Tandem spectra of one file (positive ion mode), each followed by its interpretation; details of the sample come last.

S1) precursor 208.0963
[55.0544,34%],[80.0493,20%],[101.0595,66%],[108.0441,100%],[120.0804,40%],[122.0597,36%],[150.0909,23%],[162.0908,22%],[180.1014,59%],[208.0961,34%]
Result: Composition C11H14NO3+; not identified further. RT = 2.7 min.
Peak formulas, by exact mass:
- 55.0544 C4H7+ (C7H7NO3 lost)
- 80.0493 C5H6N+ (C6H8O3 lost)
- 101.0595 C5H9O2+ (C6H5NO lost)
- 108.0441 C6H6NO+ (C5H8O2 lost)
- 120.0804 C8H10N+ (C3H4O3 lost)
- 122.0597 C7H8NO+ (C4H6O2 lost)
- 150.0909 C9H12NO+ (C2H2O2 lost)
- 162.0908 C10H12NO+ (CH2O2 lost)
- 180.1014 C10H14NO2+ (CO lost)
- 208.0961 C11H14NO3+ precursor
Possible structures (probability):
- 5-[2-formyl-5-(hydroxymethyl)pyrrol-1-yl]pentanoic acid, O=Cc1ccc(CO)n1CCCCC(=O)O as [M+H-H2O]+ (in silico) (6%)
- CC(C)C1C(=O)OCc2ccc(C=O)n21 as [M+H]+ (6%)
- CC(CC(=O)O)Cn1c(C=O)ccc1CO as [M+H-H2O]+ (in silico) (3%)
- none of these (85%)

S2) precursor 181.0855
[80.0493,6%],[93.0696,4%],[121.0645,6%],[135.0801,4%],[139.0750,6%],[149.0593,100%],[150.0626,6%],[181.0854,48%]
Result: Composition C10H13O3+; not identified further. RT = 2.8 min.
Peak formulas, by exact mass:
- 93.0696 C7H9+ (C3H4O3 lost)
- 121.0645 C8H9O+ (C2H4O2 lost)
- 135.0801 C9H11O+ (CH2O2 lost)
- 139.0750 C8H11O2+ (C2H2O lost)
- 149.0593 C9H9O2+ (CH4O lost)
- 181.0854 C10H13O3+ precursor

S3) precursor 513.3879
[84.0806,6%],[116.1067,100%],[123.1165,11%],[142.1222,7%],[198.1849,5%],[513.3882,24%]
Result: Composition C28H53N2O6+; not identified further. RT = 2.8 min.
Peak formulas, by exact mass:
- 84.0806 C5H10N+
- 116.1067 C6H14NO+
- 123.1165 C9H15+
- 142.1222 C8H16NO+
- 198.1849 C12H24NO+
- 513.3882 C28H53N2O6+ precursor

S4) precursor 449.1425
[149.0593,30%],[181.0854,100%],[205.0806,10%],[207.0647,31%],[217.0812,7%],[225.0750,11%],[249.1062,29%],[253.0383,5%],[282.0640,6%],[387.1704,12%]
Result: No confident match or formula. RT = 2.8 min

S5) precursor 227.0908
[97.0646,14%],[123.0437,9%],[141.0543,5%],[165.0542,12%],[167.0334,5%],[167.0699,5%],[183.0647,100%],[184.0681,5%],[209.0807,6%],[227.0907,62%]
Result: Composition C11H15O5+; not identified further. RT = 2.8 min.
Peak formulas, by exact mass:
- 97.0646 C6H9O+ (C5H6O4 lost)
- 123.0437 C7H7O2+ (C4H8O3 lost)
- 141.0543 C7H9O3+ (C4H6O2 lost)
- 165.0542 C9H9O3+ (C2H6O2 lost)
- 167.0334 C8H7O4+ (C3H8O lost)
- 167.0699 C9H11O3+ (C2H4O2 lost)
- 183.0647 C9H11O4+ (C2H4O lost)
- 209.0807 C11H13O4+ (H2O lost)
- 227.0907 C11H15O5+ precursor

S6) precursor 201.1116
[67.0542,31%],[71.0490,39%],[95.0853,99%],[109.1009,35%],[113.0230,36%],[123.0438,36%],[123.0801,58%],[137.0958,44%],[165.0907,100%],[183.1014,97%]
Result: Composition C10H17O4+; not identified further. RT = 2.8 min.
Peak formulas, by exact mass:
- 67.0542 C5H7+ (C5H10O4 lost)
- 71.0490 C4H7O+ (C6H10O3 lost)
- 95.0853 C7H11+ (C3H6O4 lost)
- 109.1009 C8H13+ (C2H4O4 lost)
- 113.0230 C5H5O3+ (C5H12O lost)
- 123.0438 C7H7O2+ (C3H10O2 lost)
- 123.0801 C8H11O+ (C2H6O3 lost)
- 137.0958 C9H13O+ (CH2O2 + H2O lost)
- 165.0907 C10H13O2+ (2 H2O lost)
- 183.1014 C10H15O3+ (H2O lost)

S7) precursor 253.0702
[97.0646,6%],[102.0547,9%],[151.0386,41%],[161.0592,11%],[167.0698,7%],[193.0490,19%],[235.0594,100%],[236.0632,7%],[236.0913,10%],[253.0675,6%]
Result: Ion C12H13O6+, likely [M+H]+ of C12H12O6; structure open. RT = 2.8 min.
Peak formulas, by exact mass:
- 97.0646 C6H9O+ (C6H4O5 lost)
- 151.0386 C8H7O3+ (C4H6O3 lost)
- 161.0592 C10H9O2+ (C2H4O4 lost)
- 167.0698 C9H11O3+ (C3H2O3 lost)
- 193.0490 C10H9O4+ (C2H4O2 lost)
- 235.0594 C12H11O5+ (H2O lost)
- 253.0675 C12H13O6+ precursor
Possible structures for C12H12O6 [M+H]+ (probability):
- Cc1cc(O)cc2c1C(=O)CC(O)(CC(=O)O)O2 (in silico) (10%)
- 5-(2,4-dihydroxy-6-methylphenyl)-3,5-dioxopentanoic acid, Cc1cc(O)cc(O)c1C(=O)CC(=O)CC(=O)O (6%)
- CC1(O)CC(=O)c2c(CC(=O)O)cc(O)cc2O1 (in silico) (6%)
- none of these (78%)

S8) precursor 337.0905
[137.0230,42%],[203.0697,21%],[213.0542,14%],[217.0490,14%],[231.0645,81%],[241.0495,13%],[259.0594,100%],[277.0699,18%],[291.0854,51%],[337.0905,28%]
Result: Composition C16H17O8+; not identified further. Likely class: Benzopyrans. RT = 2.9 min.
Peak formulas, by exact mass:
- 137.0230 C7H5O3+
- 203.0697 C12H11O3+ (C4H6O5 lost)
- 213.0542 C13H9O3+ (C3H8O5 lost)
- 217.0490 C12H9O4+ (C4H8O4 lost)
- 231.0645 C13H11O4+ (C3H6O4 lost)
- 241.0495 C14H9O4+ (C2H8O4 lost)
- 259.0594 C14H11O5+ (C2H6O3 lost)
- 277.0699 C14H13O6+ (C2H4O2 lost)
- 291.0854 C15H15O6+ (CH2O2 lost)
- 337.0905 C16H17O8+ precursor

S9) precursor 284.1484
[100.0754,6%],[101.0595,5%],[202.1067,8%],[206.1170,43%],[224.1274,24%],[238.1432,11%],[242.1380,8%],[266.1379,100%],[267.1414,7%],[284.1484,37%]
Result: Composition C14H22NO5+; not identified further. RT = 2.9 min.
Peak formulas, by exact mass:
- 100.0754 C5H10NO+ (C9H12O4 lost)
- 101.0595 C5H9O2+ (C9H13NO3 lost)
- 202.1067 C9H16NO4+ (C5H6O lost)
- 206.1170 C12H16NO2+ (C2H6O3 lost)
- 224.1274 C12H18NO3+ (C2H4O2 lost)
- 238.1432 C13H20NO3+ (CH2O2 lost)
- 242.1380 C12H20NO4+ (C2H2O lost)
- 266.1379 C14H20NO4+ (H2O lost)
- 284.1484 C14H22NO5+ precursor

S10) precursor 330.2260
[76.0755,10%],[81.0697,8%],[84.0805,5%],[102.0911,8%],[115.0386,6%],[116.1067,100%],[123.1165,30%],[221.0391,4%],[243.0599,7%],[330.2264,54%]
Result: Ion C17H32NO5+, likely [M+H]+ of C17H31NO5; structure open. Likely class: Fatty Acyls. RT = 2.9 min.
Peak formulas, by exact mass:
- 76.0755 C3H10NO+
- 81.0697 C6H9+
- 84.0805 C5H10N+
- 102.0911 C5H12NO+
- 115.0386 C5H7O3+
- 116.1067 C6H14NO+
- 123.1165 C9H15+
- 330.2264 C17H32NO5+ precursor
Possible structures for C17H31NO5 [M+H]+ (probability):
- COCCN1C(C)(C)CC(OC(=O)CCCC(=O)O)CC1(C)C (in silico) (9%)
- COCCN1C(C)(C)CC(OC(=O)CCC(=O)OC)CC1(C)C (in silico) (6%)
- none of these (85%)

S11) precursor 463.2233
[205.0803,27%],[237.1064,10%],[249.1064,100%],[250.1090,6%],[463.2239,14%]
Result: No annotation. RT = 2.9 min

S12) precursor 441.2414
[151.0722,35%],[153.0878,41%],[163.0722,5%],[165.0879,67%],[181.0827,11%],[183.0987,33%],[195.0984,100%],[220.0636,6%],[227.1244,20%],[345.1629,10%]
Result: Not annotated. RT = 2.9 min

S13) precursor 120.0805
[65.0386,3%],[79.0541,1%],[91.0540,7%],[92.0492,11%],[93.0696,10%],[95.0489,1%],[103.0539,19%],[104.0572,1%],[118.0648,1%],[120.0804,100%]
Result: Composition C8H10N+; not identified further. May be an in-source fragment. RT = 2.9 min.
Peak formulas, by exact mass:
- 65.0386 C5H5+ (C3H5N lost)
- 79.0541 C6H7+ (C2H3N lost)
- 91.0540 C7H7+ (CH3N lost)
- 92.0492 C6H6N+ (C2H4 lost)
- 93.0696 C7H9+ (HCN lost)
- 103.0539 C8H7+ (NH3 lost)
- 120.0804 C8H10N+ precursor

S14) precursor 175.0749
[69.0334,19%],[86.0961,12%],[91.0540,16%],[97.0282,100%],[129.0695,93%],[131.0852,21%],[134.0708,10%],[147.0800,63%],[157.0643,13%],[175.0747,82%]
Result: Formula only (level 4): ion C11H11O2+; adduct uncertain. RT = 3.0 min.
Peak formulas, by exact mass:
- 69.0334 C4H5O+ (C7H6O lost)
- 91.0540 C7H7+ (C4H4O2 lost)
- 97.0282 C5H5O2+ (C6H6 lost)
- 129.0695 C10H9+ (CH2O2 lost)
- 131.0852 C10H11+ (CO2 lost)
- 147.0800 C10H11O+ (CO lost)
- 157.0643 C11H9O+ (H2O lost)
- 175.0747 C11H11O2+ precursor

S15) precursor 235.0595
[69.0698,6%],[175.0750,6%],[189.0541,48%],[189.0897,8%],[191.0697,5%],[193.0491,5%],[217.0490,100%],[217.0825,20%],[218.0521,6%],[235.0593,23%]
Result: Composition C12H11O5+; not identified further. May be an in-source fragment. RT = 3.0 min.
Peak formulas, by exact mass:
- 189.0541 C11H9O3+ (CH2O2 lost)
- 191.0697 C11H11O3+ (CO2 lost)
- 193.0491 C10H9O4+ (C2H2O lost)
- 217.0490 C12H9O4+ (H2O lost)
- 235.0593 C12H11O5+ precursor

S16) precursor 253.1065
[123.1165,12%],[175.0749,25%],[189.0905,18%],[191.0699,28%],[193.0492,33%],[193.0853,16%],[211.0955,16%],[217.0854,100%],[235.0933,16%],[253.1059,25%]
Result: Ion C13H17O5+, likely [M+H]+ of C13H16O5; structure open. RT = 3.0 min.
Peak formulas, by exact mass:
- 123.1165 C9H15+ (C4H2O5 lost)
- 175.0749 C11H11O2+ (C2H6O3 lost)
- 189.0905 C12H13O2+ (CH2O2 + H2O lost)
- 191.0699 C11H11O3+ (C2H6O2 lost)
- 193.0492 C10H9O4+ (C3H8O lost)
- 193.0853 C11H13O3+ (C2H4O2 lost)
- 211.0955 C11H15O4+ (C2H2O lost)
- 217.0854 C13H13O3+ (2 H2O lost)
- 253.1059 C13H17O5+ precursor
Possible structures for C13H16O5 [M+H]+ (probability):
- CC(O)CC1(O)CC(=O)c2c(O)cc(O)cc2C1 (in silico) (15%)
- none of these (85%)

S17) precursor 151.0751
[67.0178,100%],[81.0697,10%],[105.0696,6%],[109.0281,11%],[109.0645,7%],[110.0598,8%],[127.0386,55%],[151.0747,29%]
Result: Composition C9H11O2+; not identified further. May be an in-source fragment. RT = 3.0 min.
Peak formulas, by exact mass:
- 67.0178 C4H3O+ (C5H8O lost)
- 81.0697 C6H9+ (C3H2O2 lost)
- 105.0696 C8H9+ (CH2O2 lost)
- 109.0281 C6H5O2+ (C3H6 lost)
- 109.0645 C7H9O+ (C2H2O lost)
- 151.0747 C9H11O2+ precursor

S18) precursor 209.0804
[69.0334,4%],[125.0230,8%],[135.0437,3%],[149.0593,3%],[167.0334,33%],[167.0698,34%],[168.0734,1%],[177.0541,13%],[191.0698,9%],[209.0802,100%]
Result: Composition C11H13O4+; not identified further. RT = 3.1 min.
Peak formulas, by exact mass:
- 69.0334 C4H5O+ (C7H8O3 lost)
- 125.0230 C6H5O3+ (C5H8O lost)
- 135.0437 C8H7O2+ (C3H6O2 lost)
- 149.0593 C9H9O2+ (C2H4O2 lost)
- 167.0334 C8H7O4+ (C3H6 lost)
- 167.0698 C9H11O3+ (C2H2O lost)
- 177.0541 C10H9O3+ (CH4O lost)
- 191.0698 C11H11O3+ (H2O lost)
- 209.0802 C11H13O4+ precursor

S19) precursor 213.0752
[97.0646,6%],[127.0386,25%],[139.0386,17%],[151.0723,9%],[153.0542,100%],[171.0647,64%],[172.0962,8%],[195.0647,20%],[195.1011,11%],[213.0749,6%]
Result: Ion C10H13O5+, likely [M+H]+ of C10H12O5; structure open. RT = 3.1 min.
Peak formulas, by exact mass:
- 97.0646 C6H9O+ (C4H4O4 lost)
- 127.0386 C6H7O3+ (C4H6O2 lost)
- 139.0386 C7H7O3+ (C3H6O2 lost)
- 153.0542 C8H9O3+ (C2H4O2 lost)
- 171.0647 C8H11O4+ (C2H2O lost)
- 195.0647 C10H11O4+ (H2O lost)
- 213.0749 C10H13O5+ precursor
Possible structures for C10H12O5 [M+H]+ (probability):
- Asperlin, CC(=O)OC1C=CC(=O)OC1C1OC1C (36%)
- (5-oxo-4,10-dioxatricyclo[5.2.1.02,6]decan-8-yl) acetate, CC(=O)OC1CC2OC1C1C(=O)OCC21 (4%)
- CC(=O)OC1CC2OC(=O)CC2C1C=O (3%)
- none of these (57%)

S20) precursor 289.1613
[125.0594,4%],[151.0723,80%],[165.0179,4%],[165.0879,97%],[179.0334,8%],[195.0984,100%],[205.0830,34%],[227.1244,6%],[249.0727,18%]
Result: Ion C10H21N6O4+, likely [M+H]+ of C10H20N6O4; structure open. Likely class: Organooxygen compounds. RT = 3.1 min.
Peak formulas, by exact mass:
- 195.0984 C7H11N6O+ (C3H10O3 lost)
- 205.0830 C8H9N6O+ (C2H12O3 lost)
- 227.1244 C8H15N6O2+ (C2H6O2 lost)
Possible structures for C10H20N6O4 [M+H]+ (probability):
- COCN(CO)c1nc(N)nc(N(COC)COC)n1 (50%)
- COCNc1nc(NCOC)nc(N(CO)COC)n1 (13%)
- none of these (37%)

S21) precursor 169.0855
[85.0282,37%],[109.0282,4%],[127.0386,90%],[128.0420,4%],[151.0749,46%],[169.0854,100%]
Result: Ion C9H13O3+, likely [M+H]+ of C9H12O3; structure open. RT = 3.1 min.
Peak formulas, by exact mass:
- 85.0282 C4H5O2+ (C5H8O lost)
- 109.0282 C6H5O2+ (C3H8O lost)
- 127.0386 C6H7O3+ (C3H6 lost)
- 151.0749 C9H11O2+ (H2O lost)
- 169.0854 C9H13O3+ precursor
Possible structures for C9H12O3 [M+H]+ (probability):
- 5-acetyl-2,6-dimethyl-2,3-dihydropyran-4-one, CC(=O)C1=C(C)OC(C)CC1=O (21%)
- 2-acetyl-3-hydroxy-5-methylcyclohex-2-en-1-one, CC(=O)C1=C(O)CC(C)CC1=O (12%)
- none of these (67%)

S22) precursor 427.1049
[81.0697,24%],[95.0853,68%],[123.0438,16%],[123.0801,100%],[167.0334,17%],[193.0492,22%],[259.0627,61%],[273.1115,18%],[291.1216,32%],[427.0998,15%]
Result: Ion C19H23O9S+, likely [M+H]+ of C19H22O9S; structure open. Likely class: Macrolides and analogues. RT = 3.1 min.
Peak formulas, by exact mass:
- 81.0697 C6H9+
- 95.0853 C7H11+
- 123.0438 C7H7O2+
- 123.0801 C8H11O+
- 167.0334 C8H7O4+
- 193.0492 C10H9O4+
- 259.0627 C11H15O5S+ (C8H8O4 lost)
- 273.1115 C16H17O4+ (C3H6O5S lost)
- 291.1216 C16H19O5+ (C3H4O4S lost)
- 427.0998 C19H23O9S+ precursor
Possible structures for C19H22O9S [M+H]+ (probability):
- CC1CCCC(S(=O)CC(=O)C(=O)O)CC(=O)c2c(O)cc(O)cc2CC(=O)O1 (in silico) (7%)
- Cyclosulfoxicurvularin, CC1CCCC2C(C(=O)c3c(O)cc(O)cc3CC(=O)O1)C(O)(C(=O)O)C[S+]2[O-] (5%)
- none of these (88%)

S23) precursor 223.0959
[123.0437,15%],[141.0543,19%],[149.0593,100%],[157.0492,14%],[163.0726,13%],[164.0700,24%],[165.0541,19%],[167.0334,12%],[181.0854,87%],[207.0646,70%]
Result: Ion C12H15O4+, likely [M+H]+ of C12H14O4; structure open. RT = 3.1 min.
Peak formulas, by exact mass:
- 123.0437 C7H7O2+ (C5H8O2 lost)
- 141.0543 C7H9O3+ (C5H6O lost)
- 149.0593 C9H9O2+ (C3H6O2 lost)
- 157.0492 C7H9O4+ (C5H6 lost)
- 165.0541 C9H9O3+ (C3H6O lost)
- 167.0334 C8H7O4+ (C4H8 lost)
- 181.0854 C10H13O3+ (C2H2O lost)
- 207.0646 C11H11O4+ (CH4 lost)

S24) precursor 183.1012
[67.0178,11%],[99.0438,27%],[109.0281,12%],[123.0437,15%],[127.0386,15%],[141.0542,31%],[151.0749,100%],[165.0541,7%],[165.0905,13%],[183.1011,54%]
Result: Composition C10H15O3+; not identified further. RT = 3.1 min.
Peak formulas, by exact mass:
- 67.0178 C4H3O+ (C6H12O2 lost)
- 99.0438 C5H7O2+ (C5H8O lost)
- 109.0281 C6H5O2+ (C4H10O lost)
- 123.0437 C7H7O2+ (C3H8O lost)
- 127.0386 C6H7O3+ (C4H8 lost)
- 141.0542 C7H9O3+ (C3H6 lost)
- 151.0749 C9H11O2+ (CH4O lost)
- 165.0905 C10H13O2+ (H2O lost)
- 183.1011 C10H15O3+ precursor

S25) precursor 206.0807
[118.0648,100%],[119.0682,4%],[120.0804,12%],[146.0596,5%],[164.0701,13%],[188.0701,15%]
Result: Composition C11H12NO3+; not identified further. RT = 3.1 min.
Peak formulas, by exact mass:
- 118.0648 C8H8N+ (C3H4O3 lost)
- 120.0804 C8H10N+ (C3H2O3 lost)
- 146.0596 C9H8NO+ (C2H4O2 lost)
- 164.0701 C9H10NO2+ (C2H2O lost)
- 188.0701 C11H10NO2+ (H2O lost)

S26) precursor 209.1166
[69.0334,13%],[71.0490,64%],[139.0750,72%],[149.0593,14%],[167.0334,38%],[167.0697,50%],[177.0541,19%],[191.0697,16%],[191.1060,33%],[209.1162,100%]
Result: Composition C12H17O3+; not identified further. RT = 3.1 min.
Peak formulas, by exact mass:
- 69.0334 C4H5O+ (C8H12O2 lost)
- 71.0490 C4H7O+ (C8H10O2 lost)
- 139.0750 C8H11O2+ (C4H6O lost)
- 149.0593 C9H9O2+ (C3H8O lost)
- 167.0697 C9H11O3+ (C3H6 lost)
- 191.1060 C12H15O2+ (H2O lost)
- 209.1162 C12H17O3+ precursor

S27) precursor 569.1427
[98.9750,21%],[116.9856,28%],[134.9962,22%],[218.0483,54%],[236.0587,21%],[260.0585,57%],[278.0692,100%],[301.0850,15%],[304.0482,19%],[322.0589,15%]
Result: No annotation. RT = 3.1 min

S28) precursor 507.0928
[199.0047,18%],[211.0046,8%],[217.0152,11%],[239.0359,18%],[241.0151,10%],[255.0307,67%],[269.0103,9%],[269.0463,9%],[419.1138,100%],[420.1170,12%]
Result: Unknown. RT = 3.2 min

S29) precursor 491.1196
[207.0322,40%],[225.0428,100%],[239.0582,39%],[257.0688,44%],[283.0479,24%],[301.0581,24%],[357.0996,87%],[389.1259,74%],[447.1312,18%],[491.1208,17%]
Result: No annotation. RT = 3.2 min

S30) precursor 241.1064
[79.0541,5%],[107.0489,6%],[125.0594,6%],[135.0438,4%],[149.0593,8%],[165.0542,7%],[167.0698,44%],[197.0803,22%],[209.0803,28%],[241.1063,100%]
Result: Ion C12H17O5+, likely [M+H]+ of C12H16O5; structure open. RT = 3.2 min.
Peak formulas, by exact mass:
- 79.0541 C6H7+ (C6H10O5 lost)
- 107.0489 C7H7O+ (C5H10O4 lost)
- 125.0594 C7H9O2+ (C5H8O3 lost)
- 135.0438 C8H7O2+ (C4H10O3 lost)
- 149.0593 C9H9O2+ (C3H8O3 lost)
- 165.0542 C9H9O3+ (C3H8O2 lost)
- 167.0698 C9H11O3+ (C3H6O2 lost)
- 197.0803 C10H13O4+ (C2H4O lost)
- 209.0803 C11H13O4+ (CH4O lost)
- 241.1063 C12H17O5+ precursor
Possible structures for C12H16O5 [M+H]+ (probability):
- Papyracillic acid methyl Acetal, C=C1C(C)C(C)(OC)OC12OC(=O)C=C2OC (11%)
- Fusarilactone A, COc1cc(=O)oc2c1COC(C)(OC)C2C (7%)
- COc1cc(=O)oc2c1C(C)(OC)OC(C)C2 (in silico) (4%)
- none of these (78%)

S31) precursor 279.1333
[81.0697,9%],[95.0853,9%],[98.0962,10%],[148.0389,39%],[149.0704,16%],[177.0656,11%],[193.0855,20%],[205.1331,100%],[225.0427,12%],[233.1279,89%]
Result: Ion formula probably C14H19N2O4+. RT = 3.3 min.
Peak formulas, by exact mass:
- 81.0697 C6H9+ (C8H10N2O4 lost)
- 95.0853 C7H11+ (C7H8N2O4 lost)
- 98.0962 C6H12N+ (C8H7NO4 lost)
- 148.0389 C8H6NO2+ (C6H13NO2 lost)
- 149.0704 C8H9N2O+ (C6H10O3 lost)
- 177.0656 C9H9N2O2+ (C5H10O2 lost)
- 193.0855 C11H13O3+ (C3H6N2O lost)
- 205.1331 C12H17N2O+ (C2H2O3 lost)
- 233.1279 C13H17N2O2+ (CH2O2 lost)

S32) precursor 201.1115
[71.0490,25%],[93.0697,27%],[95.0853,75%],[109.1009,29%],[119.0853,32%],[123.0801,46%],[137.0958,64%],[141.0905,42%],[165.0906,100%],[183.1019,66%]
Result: Composition C10H17O4+; not identified further. RT = 3.3 min.
Peak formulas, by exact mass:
- 71.0490 C4H7O+ (C6H10O3 lost)
- 93.0697 C7H9+ (C3H8O4 lost)
- 95.0853 C7H11+ (C3H6O4 lost)
- 109.1009 C8H13+ (C2H4O4 lost)
- 119.0853 C9H11+ (CH6O4 lost)
- 123.0801 C8H11O+ (C2H6O3 lost)
- 137.0958 C9H13O+ (CH2O2 + H2O lost)
- 141.0905 C8H13O2+ (C2H4O2 lost)
- 165.0906 C10H13O2+ (2 H2O lost)
- 183.1019 C10H15O3+ (H2O lost)

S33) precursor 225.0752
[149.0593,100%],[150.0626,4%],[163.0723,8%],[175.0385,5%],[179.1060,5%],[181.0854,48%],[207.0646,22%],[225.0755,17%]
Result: Ion C11H13O5+, likely [M+H]+ of C11H12O5; structure open. RT = 3.3 min.
Peak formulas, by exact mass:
- 149.0593 C9H9O2+ (C2H4O3 lost)
- 175.0385 C10H7O3+ (CH6O2 lost)
- 181.0854 C10H13O3+ (CO2 lost)
- 207.0646 C11H11O4+ (H2O lost)
- 225.0755 C11H13O5+ precursor

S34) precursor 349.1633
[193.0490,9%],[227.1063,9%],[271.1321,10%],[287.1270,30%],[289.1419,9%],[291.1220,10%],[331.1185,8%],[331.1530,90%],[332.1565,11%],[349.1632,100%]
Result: Ion C19H25O6+, likely [M+H]+ of C19H24O6; structure open. RT = 3.3 min.
Peak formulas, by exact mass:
- 193.0490 C10H9O4+ (C9H16O2 lost)
- 227.1063 C15H15O2+ (C4H10O4 lost)
- 271.1321 C17H19O3+ (C2H6O3 lost)
- 287.1270 C17H19O4+ (C2H6O2 lost)
- 289.1419 C17H21O4+ (C2H4O2 lost)
- 291.1220 C16H19O5+ (C3H6O lost)
- 331.1530 C19H23O5+ (H2O lost)
- 349.1632 C19H25O6+ precursor

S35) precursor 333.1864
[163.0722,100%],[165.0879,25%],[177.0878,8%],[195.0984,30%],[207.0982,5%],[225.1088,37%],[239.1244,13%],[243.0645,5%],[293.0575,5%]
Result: Ion C12H25N6O5+, likely [M+H]+ of C12H24N6O5; structure open. RT = 3.3 min.
Peak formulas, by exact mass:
- 163.0722 C6H7N6+ (C6H18O5 lost)
- 165.0879 C6H9N6+ (C6H16O5 lost)
- 177.0878 C7H9N6+ (C5H16O5 lost)
- 239.1244 C9H15N6O2+ (C3H10O3 lost)
Possible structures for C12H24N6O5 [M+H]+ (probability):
- COCN(COC)c1nc(NCO)nc(N(COC)COC)n1 (47%)
- COCNc1nc(N(CO)COC)nc(N(COC)COC)n1 (30%)
- none of these (23%)

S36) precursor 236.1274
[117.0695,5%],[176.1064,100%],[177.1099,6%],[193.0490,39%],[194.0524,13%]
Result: Composition C13H18NO3+; not identified further. RT = 3.3 min.
Peak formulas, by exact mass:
- 117.0695 C9H9+ (C4H9NO3 lost)
- 176.1064 C11H14NO+ (C2H4O2 lost)

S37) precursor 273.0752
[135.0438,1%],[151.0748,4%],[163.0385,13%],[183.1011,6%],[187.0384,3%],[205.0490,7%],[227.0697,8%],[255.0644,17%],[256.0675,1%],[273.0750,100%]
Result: Ion C15H13O5+, likely [M+H]+ of C15H12O5; structure open. Likely class: Benzofurans. RT = 3.3 min.
Peak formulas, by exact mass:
- 135.0438 C8H7O2+ (C7H6O3 lost)
- 163.0385 C9H7O3+ (C6H6O2 lost)
- 187.0384 C11H7O3+ (C4H6O2 lost)
- 205.0490 C11H9O4+ (C4H4O lost)
- 227.0697 C14H11O3+ (CH2O2 lost)
- 255.0644 C15H11O4+ (H2O lost)
- 273.0750 C15H13O5+ precursor
Possible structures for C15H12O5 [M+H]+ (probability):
- Isopestacin, Cc1cc(O)c2c(c1)C(c1c(O)cccc1O)OC2=O (18%)
- Cc1cc(O)c2c(c1)C(=O)OC2c1c(O)cccc1O (15%)
- 1,6,10-trihydroxy-8-methyl-6H-benzo[c][1]benzoxepin-11-one, Cc1cc(O)c2c(c1)C(O)Oc1cccc(O)c1C2=O (5%)
- 2,3-bis(furan-2-ylmethylidene)-4-oxopentanoic acid, CC(=O)C(=Cc1ccco1)C(=Cc1ccco1)C(=O)O (3%)
- none of these (59%)

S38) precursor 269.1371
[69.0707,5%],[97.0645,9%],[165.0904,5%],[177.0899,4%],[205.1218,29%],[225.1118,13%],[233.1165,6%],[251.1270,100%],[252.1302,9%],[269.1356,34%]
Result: Ion C14H21O5+, likely [M+H]+ of C14H20O5; structure open. RT = 3.4 min.
Peak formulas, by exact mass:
- 97.0645 C6H9O+ (C8H12O4 lost)
- 165.0904 C10H13O2+ (C4H8O3 lost)
- 177.0899 C11H13O2+ (C3H8O3 lost)
- 205.1218 C13H17O2+ (CH2O2 + H2O lost)
- 225.1118 C12H17O4+ (C2H4O lost)
- 233.1165 C14H17O3+ (2 H2O lost)
- 251.1270 C14H19O4+ (H2O lost)
- 269.1356 C14H21O5+ precursor

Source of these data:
Source: Alternaria
Mass spectrometer: Q Exactive
Study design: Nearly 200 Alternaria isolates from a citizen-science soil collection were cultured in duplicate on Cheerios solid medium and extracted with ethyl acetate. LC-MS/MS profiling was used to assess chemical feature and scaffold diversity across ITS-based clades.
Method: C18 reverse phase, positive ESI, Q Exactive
Extract: ethyl acetate
Material: fungal culture extract
Time: 3 weeks
Data set: Chemical and Genetic Fungal Diversity
Tags: LCMS, ALTERNARIA
Accession: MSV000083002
